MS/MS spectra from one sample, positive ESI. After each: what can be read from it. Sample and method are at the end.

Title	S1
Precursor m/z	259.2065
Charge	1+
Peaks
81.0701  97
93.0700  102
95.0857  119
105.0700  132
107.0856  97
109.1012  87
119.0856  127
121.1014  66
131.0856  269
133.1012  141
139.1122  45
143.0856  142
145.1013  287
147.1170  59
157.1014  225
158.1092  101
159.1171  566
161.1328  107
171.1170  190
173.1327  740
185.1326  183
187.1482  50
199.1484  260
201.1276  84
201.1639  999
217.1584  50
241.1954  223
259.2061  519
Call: The ion is C18H27O+. Estimated probability 1.00. tR 3.3 min.
Assigned peaks: 81.0701 C6H9+ | 93.0700 C7H9+ | 95.0857 C7H11+ | 105.0700 C8H9+ | 107.0856 C8H11+ | 109.1012 C8H13+ | 119.0856 C9H11+ | 131.0856 C10H11+ | 139.1122 C9H15O+ | 143.0856 C11H11+ | 145.1013 C11H13+ | 147.1170 C11H15+ | 157.1014 C12H13+ | 158.1092 C12H14+• | 159.1171 C12H15+ | 161.1328 C12H17+ loss of C6H10O | 171.1170 C13H15+ loss of C5H12O | 173.1327 C13H17+ loss of C5H10O | 185.1326 C14H17+ loss of C4H10O | 187.1482 C14H19+ loss of C4H8O | 199.1484 C15H19+ loss of C3H8O | 201.1276 C14H17O+ loss of C4H10 | 201.1639 C15H21+ loss of C3H6O | 217.1584 C15H21O+ loss of C3H6 | 241.1954 C18H25+ loss of H2O | 259.2061 precursor

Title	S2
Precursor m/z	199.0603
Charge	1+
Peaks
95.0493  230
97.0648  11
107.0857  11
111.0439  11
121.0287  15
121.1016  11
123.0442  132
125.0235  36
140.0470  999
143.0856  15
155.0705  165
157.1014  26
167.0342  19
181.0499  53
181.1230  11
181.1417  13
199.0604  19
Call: C9H10O5, seen as [M+H]+. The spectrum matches Syringic acid, COc1cc(C(=O)O)cc(OC)c1O (MSI level 2). Isomers are not excluded. tR 3.3 min.
Assigned peaks: 95.0493 C6H7O+ | 121.0287 C7H5O2+ loss of C2H6O3 | 123.0442 C7H7O2+ loss of C2H4O3 | 125.0235 C6H5O3+ loss of C3H6O2 | 140.0470 C7H8O3+• | 155.0705 C8H11O3+ loss of CO2 | 167.0342 C8H7O4+ loss of CH4O | 181.0499 C9H9O4+ loss of H2O | 199.0604 precursor

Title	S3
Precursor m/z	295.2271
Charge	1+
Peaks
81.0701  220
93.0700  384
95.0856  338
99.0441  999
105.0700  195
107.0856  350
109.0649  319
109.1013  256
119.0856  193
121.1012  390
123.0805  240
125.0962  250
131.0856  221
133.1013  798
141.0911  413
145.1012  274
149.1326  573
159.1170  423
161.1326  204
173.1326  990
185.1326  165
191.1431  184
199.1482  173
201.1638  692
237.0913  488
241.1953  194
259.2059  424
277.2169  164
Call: The ion is C18H31O3+. Estimated probability 1.00. tR 3.2 min.
Assigned peaks: 81.0701 C6H9+ | 93.0700 C7H9+ | 95.0856 C7H11+ | 99.0441 C5H7O2+ | 105.0700 C8H9+ | 107.0856 C8H11+ | 109.0649 C7H9O+ | 109.1013 C8H13+ | 119.0856 C9H11+ | 131.0856 C10H11+ | 141.0911 C8H13O2+ | 145.1012 C11H13+ | 149.1326 C11H17+ | 159.1170 C12H15+ | 161.1326 C12H17+ | 191.1431 C13H19O+ | 199.1482 C15H19+ loss of C3H12O3 | 201.1638 C15H21+ loss of C3H10O3 | 241.1953 C18H25+ loss of 3 H2O | 259.2059 C18H27O+ loss of 2 H2O | 277.2169 C18H29O2+ loss of H2O

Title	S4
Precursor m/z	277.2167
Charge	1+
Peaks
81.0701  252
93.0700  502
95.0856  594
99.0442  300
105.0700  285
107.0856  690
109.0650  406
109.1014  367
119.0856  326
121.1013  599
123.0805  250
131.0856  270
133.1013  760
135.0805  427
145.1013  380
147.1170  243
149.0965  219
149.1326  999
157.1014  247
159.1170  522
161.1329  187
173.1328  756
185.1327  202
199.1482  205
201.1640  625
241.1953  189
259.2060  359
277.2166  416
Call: The ion is C18H29O2+. Estimated probability 1.00. tR 3.3 min.
Assigned peaks: 81.0701 C6H9+ | 93.0700 C7H9+ | 95.0856 C7H11+ | 99.0442 C5H7O2+ | 105.0700 C8H9+ | 107.0856 C8H11+ | 109.0650 C7H9O+ | 109.1014 C8H13+ | 119.0856 C9H11+ | 131.0856 C10H11+ | 145.1013 C11H13+ | 147.1170 C11H15+ | 149.0965 C10H13O+ | 149.1326 C11H17+ | 159.1170 C12H15+ | 161.1329 C12H17+ | 173.1328 C13H17+ | 199.1482 C15H19+ loss of C3H10O2 | 201.1640 C15H21+ loss of C3H8O2 | 241.1953 C18H25+ loss of 2 H2O | 259.2060 C18H27O+ loss of H2O | 277.2166 precursor

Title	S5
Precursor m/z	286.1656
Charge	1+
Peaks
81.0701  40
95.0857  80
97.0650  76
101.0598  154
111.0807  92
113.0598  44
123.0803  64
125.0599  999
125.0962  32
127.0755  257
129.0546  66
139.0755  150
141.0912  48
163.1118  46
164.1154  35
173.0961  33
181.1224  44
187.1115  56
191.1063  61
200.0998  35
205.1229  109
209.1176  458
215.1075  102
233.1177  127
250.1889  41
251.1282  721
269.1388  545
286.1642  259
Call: The ion is C14H24NO5+. Estimated probability 1.00. tR 3.2 min.
Assigned peaks: 95.0857 C7H11+ | 97.0650 C6H9O+ | 101.0598 C5H9O2+ | 111.0807 C7H11O+ | 113.0598 C6H9O2+ | 125.0599 C7H9O2+ | 127.0755 C7H11O2+ | 129.0546 C6H9O3+ | 139.0755 C8H11O2+ | 141.0912 C8H13O2+ | 163.1118 C11H15O+ | 181.1224 C11H17O2+ | 187.1115 C13H15O+ loss of CH9NO4 | 191.1063 C12H15O2+ loss of C2H9NO3 | 205.1229 C13H17O2+ loss of CH7NO3 | 209.1176 C12H17O3+ loss of C2H7NO2 | 215.1075 C14H15O2+ loss of H9NO3 | 233.1177 C14H17O3+ loss of 2 H2O + NH3 | 251.1282 C14H19O4+ loss of H2O + NH3 | 269.1388 C14H21O5+ loss of NH3 | 286.1642 precursor

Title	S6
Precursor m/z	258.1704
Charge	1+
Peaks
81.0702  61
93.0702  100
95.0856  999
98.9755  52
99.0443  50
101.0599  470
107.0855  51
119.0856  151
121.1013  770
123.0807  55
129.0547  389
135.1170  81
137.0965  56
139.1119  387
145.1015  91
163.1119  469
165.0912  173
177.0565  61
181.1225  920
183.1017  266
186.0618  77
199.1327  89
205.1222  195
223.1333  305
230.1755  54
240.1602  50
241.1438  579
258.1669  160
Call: The ion is C13H24NO4+. Estimated probability 1.00. tR 3.3 min.
Assigned peaks: 81.0702 C6H9+ | 93.0702 C7H9+ | 95.0856 C7H11+ | 99.0443 C5H7O2+ | 101.0599 C5H9O2+ | 107.0855 C8H11+ | 119.0856 C9H11+ | 129.0547 C6H9O3+ | 135.1170 C10H15+ | 137.0965 C9H13O+ | 139.1119 C9H15O+ | 145.1015 C11H13+ | 163.1119 C11H15O+ loss of C2H9NO3 | 165.0912 C10H13O2+ loss of C3H11NO2 | 181.1225 C11H17O2+ loss of C2H7NO2 | 183.1017 C10H15O3+ loss of C3H9NO | 199.1327 C11H19O3+ loss of C2H5NO | 205.1222 C13H17O2+ loss of 2 H2O + NH3 | 223.1333 C13H19O3+ loss of H2O + NH3 | 230.1755 C12H24NO3+ loss of CO | 240.1602 C13H22NO3+ loss of H2O | 241.1438 C13H21O4+ loss of NH3

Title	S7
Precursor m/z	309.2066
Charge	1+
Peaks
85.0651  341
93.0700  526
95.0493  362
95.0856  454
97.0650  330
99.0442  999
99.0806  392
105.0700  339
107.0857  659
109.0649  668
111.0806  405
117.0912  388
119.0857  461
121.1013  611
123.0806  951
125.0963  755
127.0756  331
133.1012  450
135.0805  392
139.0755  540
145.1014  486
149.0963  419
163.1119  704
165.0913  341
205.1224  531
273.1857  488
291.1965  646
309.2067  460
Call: The ion is C18H29O4+. Estimated probability 0.99. tR 3.3 min.
Assigned peaks: 85.0651 C5H9O+ | 93.0700 C7H9+ | 95.0493 C6H7O+ | 95.0856 C7H11+ | 97.0650 C6H9O+ | 99.0442 C5H7O2+ | 99.0806 C6H11O+ | 105.0700 C8H9+ | 107.0857 C8H11+ | 109.0649 C7H9O+ | 111.0806 C7H11O+ | 117.0912 C6H13O2+ | 119.0857 C9H11+ | 127.0756 C7H11O2+ | 139.0755 C8H11O2+ | 145.1014 C11H13+ | 149.0963 C10H13O+ | 163.1119 C11H15O+ | 165.0913 C10H13O2+ | 205.1224 C13H17O2+ | 273.1857 C18H25O2+ loss of 2 H2O | 291.1965 C18H27O3+ loss of H2O | 309.2067 precursor

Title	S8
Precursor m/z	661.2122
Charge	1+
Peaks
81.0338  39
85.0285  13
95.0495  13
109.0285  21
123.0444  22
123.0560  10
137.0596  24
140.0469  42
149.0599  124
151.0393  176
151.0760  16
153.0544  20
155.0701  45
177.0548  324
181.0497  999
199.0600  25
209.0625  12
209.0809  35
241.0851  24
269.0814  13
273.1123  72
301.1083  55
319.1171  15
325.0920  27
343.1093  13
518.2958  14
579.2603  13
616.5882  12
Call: The ion is C32H37O15+. Estimated probability 0.98. tR 3.2 min.
Assigned peaks: 149.0599 C9H9O2+ | 151.0393 C8H7O3+ | 155.0701 C8H11O3+ | 177.0548 C10H9O3+ | 181.0497 C9H9O4+ | 273.1123 C16H17O4+ | 301.1083 C17H17O5+

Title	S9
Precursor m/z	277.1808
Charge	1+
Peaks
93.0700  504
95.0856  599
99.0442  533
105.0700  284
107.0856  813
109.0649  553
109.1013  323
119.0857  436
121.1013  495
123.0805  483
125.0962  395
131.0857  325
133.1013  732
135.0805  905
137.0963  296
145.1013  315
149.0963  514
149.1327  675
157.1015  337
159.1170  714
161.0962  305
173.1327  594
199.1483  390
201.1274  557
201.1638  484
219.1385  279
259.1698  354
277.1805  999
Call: Level 3: related to the [M+H]+ ion of 7alpha-Hydroxydehydrocostus lactone, C=C1CCC2(O)C(=C)C(=O)OC2C2C(=C)CCC12, with +C2H6 (+30.0470 Da). So [M+H]+ of C17H24O3. The link is tentative. tR 3.2 min.
Assigned peaks: 93.0700 C7H9+ | 95.0856 C7H11+ | 99.0442 C5H7O2+ | 105.0700 C8H9+ | 107.0856 C8H11+ | 109.0649 C7H9O+ | 109.1013 C8H13+ | 119.0857 C9H11+ | 131.0857 C10H11+ | 145.1013 C11H13+ | 149.0963 C10H13O+ | 149.1327 C11H17+ | 157.1015 C12H13+ | 159.1170 C12H15+ | 173.1327 C13H17+ | 201.1274 C14H17O+ loss of C3H8O2 | 219.1385 C14H19O2+ loss of C3H6O | 259.1698 C17H23O2+ loss of H2O | 277.1805 precursor

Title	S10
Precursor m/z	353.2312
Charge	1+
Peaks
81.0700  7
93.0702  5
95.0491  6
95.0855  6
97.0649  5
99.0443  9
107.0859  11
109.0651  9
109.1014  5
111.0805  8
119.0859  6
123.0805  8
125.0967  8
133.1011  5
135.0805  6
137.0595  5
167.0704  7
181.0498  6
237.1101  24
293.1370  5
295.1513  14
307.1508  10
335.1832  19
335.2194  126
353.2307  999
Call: Ion C18H34NaO5+, likely [M+Na]+ of C18H34O5; structure open. Estimated probability 0.95. tR 3.3 min.
Assigned peaks: 81.0700 C6H9+ | 93.0702 C7H9+ | 95.0491 C6H7O+ | 95.0855 C7H11+ | 97.0649 C6H9O+ | 99.0443 C5H7O2+ | 107.0859 C8H11+ | 109.0651 C7H9O+ | 109.1014 C8H13+ | 111.0805 C7H11O+ | 119.0859 C9H11+ | 137.0595 C8H9O2+ | 167.0704 C9H11O3+ | 237.1101 C11H18NaO4+ | 295.1513 C14H24NaO5+ loss of C4H10 | 335.2194 C18H32NaO4+ loss of H2O | 353.2307 precursor

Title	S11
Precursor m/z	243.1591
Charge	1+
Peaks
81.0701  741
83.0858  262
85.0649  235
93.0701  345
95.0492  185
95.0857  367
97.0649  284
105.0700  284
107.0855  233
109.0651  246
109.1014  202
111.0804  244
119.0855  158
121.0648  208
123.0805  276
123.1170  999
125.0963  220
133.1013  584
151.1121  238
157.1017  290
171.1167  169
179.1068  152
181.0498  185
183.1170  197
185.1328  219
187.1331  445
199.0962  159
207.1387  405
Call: The ion is C13H23O4+. Estimated probability 1.00. tR 3.3 min.
Assigned peaks: 81.0701 C6H9+ | 83.0858 C6H11+ | 85.0649 C5H9O+ | 93.0701 C7H9+ | 95.0492 C6H7O+ | 95.0857 C7H11+ | 97.0649 C6H9O+ | 105.0700 C8H9+ | 107.0855 C8H11+ | 109.0651 C7H9O+ | 109.1014 C8H13+ | 111.0804 C7H11O+ | 119.0855 C9H11+ | 121.0648 C8H9O+ | 123.1170 C9H15+ | 151.1121 C10H15O+ loss of C3H8O3 | 157.1017 C12H13+ loss of CH10O4 | 171.1167 C13H15+ loss of H8O4 | 179.1068 C11H15O2+ loss of C2H8O2 | 187.1331 C10H19O3+ loss of C3H4O | 199.0962 C10H15O4+ loss of C3H8 | 207.1387 C13H19O2+ loss of 2 H2O

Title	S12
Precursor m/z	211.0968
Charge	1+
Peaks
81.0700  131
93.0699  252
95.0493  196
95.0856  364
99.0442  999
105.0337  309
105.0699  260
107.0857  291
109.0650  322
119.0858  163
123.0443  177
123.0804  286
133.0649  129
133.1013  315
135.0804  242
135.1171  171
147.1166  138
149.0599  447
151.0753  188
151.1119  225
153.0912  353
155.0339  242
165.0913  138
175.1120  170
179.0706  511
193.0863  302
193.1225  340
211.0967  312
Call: The ion is C11H15O4+. Estimated probability 1.00. tR 3.3 min.
Assigned peaks: 81.0700 C6H9+ | 93.0699 C7H9+ | 95.0493 C6H7O+ | 95.0856 C7H11+ | 99.0442 C5H7O2+ | 105.0337 C7H5O+ | 105.0699 C8H9+ | 107.0857 C8H11+ | 109.0650 C7H9O+ | 119.0858 C9H11+ loss of C2H4O4 | 123.0443 C7H7O2+ loss of C4H8O2 | 133.0649 C9H9O+ loss of C2H6O3 | 149.0599 C9H9O2+ loss of C2H6O2 | 151.0753 C9H11O2+ loss of C2H4O2 | 153.0912 C9H13O2+ loss of C2H2O2 | 155.0339 C7H7O4+ loss of C4H8 | 165.0913 C10H13O2+ loss of CH2O2 | 179.0706 C10H11O3+ loss of CH4O | 193.0863 C11H13O3+ loss of H2O | 211.0967 precursor

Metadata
Study organism: Homo sapiens
Acquired on: Q Exactive
Extract: ethanol
Setting: house
Material: surface swab
Project: Homechem LCMS data
Accession: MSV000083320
